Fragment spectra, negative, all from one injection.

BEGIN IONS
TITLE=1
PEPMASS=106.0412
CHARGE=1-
106.0412 100 precursor
65.0145 5 C3HN2- (C2H3N lost)
64.0191 4 C4H2N- (CH2N2 lost)
41.0146 30
END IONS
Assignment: Ion C5H4N3-, likely [M-H]- of C5H5N3; structure open. Retention 4.0 min. CE 77.
Candidates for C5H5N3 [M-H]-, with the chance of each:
- 5-ethynyl-1H-imidazol-2-amine, C#Cc1cnc(N)[nH]1 (0.11)
- CC(CC#N)=NC#N (in silico) (0.04)
- something else (0.85)

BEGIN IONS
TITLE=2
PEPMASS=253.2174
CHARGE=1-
253.2177 100 precursor
209.1551 7 C13H21O2- (C3H8 lost)
115.8359 4
63.0756 3
END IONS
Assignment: Composition C16H29O2-; not identified further. Possibly formed in the source. Retention 4.0 min. CE 77.

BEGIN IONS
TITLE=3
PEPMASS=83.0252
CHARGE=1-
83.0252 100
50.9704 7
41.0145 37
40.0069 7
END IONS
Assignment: Ion C3H3N2O-, likely [M-H]- of C3H4N2O; structure open. Retention 4.0 min. CE 77.
Candidates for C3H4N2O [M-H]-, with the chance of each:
- N-cyanoacetamide, CC(=O)NC#N (0.43)
- something else (0.57)

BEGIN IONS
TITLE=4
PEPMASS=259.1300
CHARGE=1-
215.1053 60
129.1039 100 C6H13N2O-
74.0249 74 C2H4NO2-
66.9053 28
END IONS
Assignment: Ion C11H19N2O5-, likely [M-H]- of C11H20N2O5; structure open. Likely class: Carboxylic acids and derivatives. Retention 4.1 min. CE 77.
Candidates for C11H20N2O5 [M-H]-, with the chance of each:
- CC(=O)NC(C(=O)NC(C(=O)O)C(C)O)C(C)C (in silico) (0.07)
- CC(O)CC(=O)NC(C(=O)NCC(=O)O)C(C)C (in silico) (0.04)
- something else (0.89)

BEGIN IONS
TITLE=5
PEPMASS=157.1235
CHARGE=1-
157.1236 45 precursor
138.0594 11
129.9457 9
59.0140 100 C2H3O2- (C7H14 lost)
END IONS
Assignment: Ion C9H17O2-, likely [M-H]- of C9H18O2; structure open. Retention 4.1 min. CE 77.
Candidates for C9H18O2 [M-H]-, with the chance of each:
- Heptyl acetate, CCCCCCCOC(C)=O (0.29)
- something else (0.71)

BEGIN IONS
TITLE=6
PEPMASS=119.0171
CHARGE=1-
119.0171 100 precursor
117.0022 7
101.0066 13 C4H5OS- (H2O lost)
76.9701 61 CHO2S- (C3H6 lost)
65.9308 7
60.9754 18 CHOS- (C3H6O lost)
59.9679 9
END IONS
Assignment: Tentative composition C4H7O2S-. Likely class: Sulfonyls. Retention 4.1 min. CE 77.

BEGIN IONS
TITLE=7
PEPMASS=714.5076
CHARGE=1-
579.4496 6
458.9897 6
298.8290 6
281.2486 72 C18H33O2-
253.2483 8
253.2172 100 C16H29O2-
199.1935 6
140.0124 7 C2H7NO4P-
78.9591 20 O3P-
END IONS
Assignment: [M-H]- of PE 16:1_18:1, C39H74NO8P (rule-based lipid annotation). Retention 4.1 min. CE 77.

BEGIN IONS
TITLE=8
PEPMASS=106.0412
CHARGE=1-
106.0413 100 precursor
75.9071 1
73.9418 1
65.0147 6 C3HN2- (C2H3N lost)
64.0193 5 C4H2N- (CH2N2 lost)
41.9721 1
41.0146 27
END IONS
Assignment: Ion C5H4N3-, likely [M-H]- of C5H5N3; structure open. Retention 4.1 min. CE 77.
Candidates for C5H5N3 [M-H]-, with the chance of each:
- 5-ethynyl-1H-imidazol-2-amine, C#Cc1cnc(N)[nH]1 (0.11)
- CC(CC#N)=NC#N (in silico) (0.04)
- something else (0.85)

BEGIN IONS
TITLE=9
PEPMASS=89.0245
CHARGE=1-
89.0249 100 precursor
49.0522 27
43.9776 26
43.0190 55 C2H3O- (CH2O2 lost)
END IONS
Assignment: Composition C3H5O3-; not identified further. Retention 4.1 min. CE 77.

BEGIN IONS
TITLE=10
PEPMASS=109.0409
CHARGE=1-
109.0410 100 precursor
85.0594 14
82.0301 24 C4H4NO- (HCN lost)
67.0304 57 C3H3N2- (C2H2O lost)
END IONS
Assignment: Ion C5H5N2O-, likely [M-H]- of C5H6N2O; structure open. Retention 4.1 min. CE 77.

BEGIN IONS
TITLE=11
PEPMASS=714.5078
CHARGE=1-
428.5050 5
305.0479 5
281.2487 64 C18H33O2-
253.2174 100 C16H29O2-
182.2298 5
140.0126 7 C2H7NO4P-
126.8836 5
78.9592 23 O3P-
END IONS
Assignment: Fragments are those of a phosphatidylethanolamine. Mass fits PE 16:1_18:1, C39H74NO8P, as [M-H]-. Retention 4.1 min. CE 77.

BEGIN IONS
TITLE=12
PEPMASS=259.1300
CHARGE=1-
215.1048 49 C9H15N2O4- (C2H4O lost)
167.0819 32 C8H11N2O2- (C3H8O3 lost)
129.1037 100 C6H13N2O-
74.0251 57 C2H4NO2-
58.0262 30
END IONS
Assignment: Ion C11H19N2O5-, likely [M-H]- of C11H20N2O5; structure open. Likely class: Carboxylic acids and derivatives. Retention 4.2 min. CE 77.
Candidates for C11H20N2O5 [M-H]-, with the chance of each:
- CC(=O)NC(C(=O)NC(C(=O)O)C(C)O)C(C)C (in silico) (0.07)
- CC(O)CC(=O)NC(C(=O)NCC(=O)O)C(C)C (in silico) (0.04)
- something else (0.89)

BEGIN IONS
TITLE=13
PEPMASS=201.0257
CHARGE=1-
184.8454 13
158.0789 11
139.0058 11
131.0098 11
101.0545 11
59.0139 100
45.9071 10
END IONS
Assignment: No confident match or formula. Retention 4.2 min. CE 77.

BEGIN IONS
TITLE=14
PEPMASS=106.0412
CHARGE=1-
106.0412 100 precursor
68.0824 5
65.0147 16 C3HN2- (C2H3N lost)
64.0193 11 C4H2N- (CH2N2 lost)
57.9093 6
41.0146 48
END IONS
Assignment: Composition C5H4N3-; not identified further. Retention 4.2 min. CE 77.

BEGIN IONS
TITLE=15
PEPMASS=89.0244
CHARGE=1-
89.0246 100 precursor
80.9326 19
43.0191 40 C2H3O- (CH2O2 lost)
41.9397 18
END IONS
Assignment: Composition C3H5O3-; not identified further. Retention 4.2 min. CE 77.

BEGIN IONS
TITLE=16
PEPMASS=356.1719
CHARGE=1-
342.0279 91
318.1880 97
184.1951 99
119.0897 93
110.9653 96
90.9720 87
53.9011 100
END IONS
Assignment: No confident match or formula. Retention 4.2 min. CE 77.

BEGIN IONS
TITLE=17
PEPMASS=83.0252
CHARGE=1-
83.0252 100 precursor
68.0019 3 C2N2O-•
41.9986 6 CNO- (C2H3N lost)
41.0146 24
END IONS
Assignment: Ion C3H3N2O-, likely [M-H]- of C3H4N2O; structure open. Retention 4.2 min. CE 77.
Candidates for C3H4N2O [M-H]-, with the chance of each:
- N-cyanoacetamide, CC(=O)NC#N (0.30)
- something else (0.70)

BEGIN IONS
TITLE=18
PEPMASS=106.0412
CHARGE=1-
106.0412 100 precursor
76.9309 4
65.0147 15 C3HN2- (C2H3N lost)
64.0195 13 C4H2N- (CH2N2 lost)
41.0146 60
END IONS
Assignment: Composition C5H4N3-; not identified further. Retention 4.3 min. CE 77.

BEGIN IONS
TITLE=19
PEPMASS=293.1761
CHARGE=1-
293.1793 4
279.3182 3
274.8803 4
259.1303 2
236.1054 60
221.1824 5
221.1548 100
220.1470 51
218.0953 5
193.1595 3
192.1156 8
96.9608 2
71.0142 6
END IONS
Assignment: No confident match or formula. Retention 4.3 min. CE 77.

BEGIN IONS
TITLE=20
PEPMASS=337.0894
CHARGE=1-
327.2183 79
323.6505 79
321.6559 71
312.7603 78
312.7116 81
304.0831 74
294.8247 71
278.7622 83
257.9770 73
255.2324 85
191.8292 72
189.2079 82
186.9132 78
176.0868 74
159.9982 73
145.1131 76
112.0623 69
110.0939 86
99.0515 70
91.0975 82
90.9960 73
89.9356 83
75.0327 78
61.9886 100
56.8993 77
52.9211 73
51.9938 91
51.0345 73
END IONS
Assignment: No confident match or formula. Retention 4.3 min. CE 77.

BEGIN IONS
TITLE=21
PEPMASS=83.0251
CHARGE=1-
83.0251 100 precursor
79.9194 6
68.0017 6 C2N2O-•
41.0146 36
40.0066 7
END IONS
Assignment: Ion C3H3N2O-, likely [M-H]- of C3H4N2O; structure open. Retention 4.4 min. CE 77.
Candidates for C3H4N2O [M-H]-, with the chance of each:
- N-cyanoacetamide, CC(=O)NC#N (0.43)
- something else (0.57)

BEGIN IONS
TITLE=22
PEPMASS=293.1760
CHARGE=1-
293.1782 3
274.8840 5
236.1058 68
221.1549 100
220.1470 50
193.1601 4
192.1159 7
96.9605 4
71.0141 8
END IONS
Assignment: No annotation. Retention 4.4 min. CE 77.

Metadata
Species: Escherichia coli
Acquired on: Thermo Orbitrap Exploris 240
This injection: dose: 4x MIC; time: 0 h; strain: clinical isolate; material: bacterial cell pellet
Dataset: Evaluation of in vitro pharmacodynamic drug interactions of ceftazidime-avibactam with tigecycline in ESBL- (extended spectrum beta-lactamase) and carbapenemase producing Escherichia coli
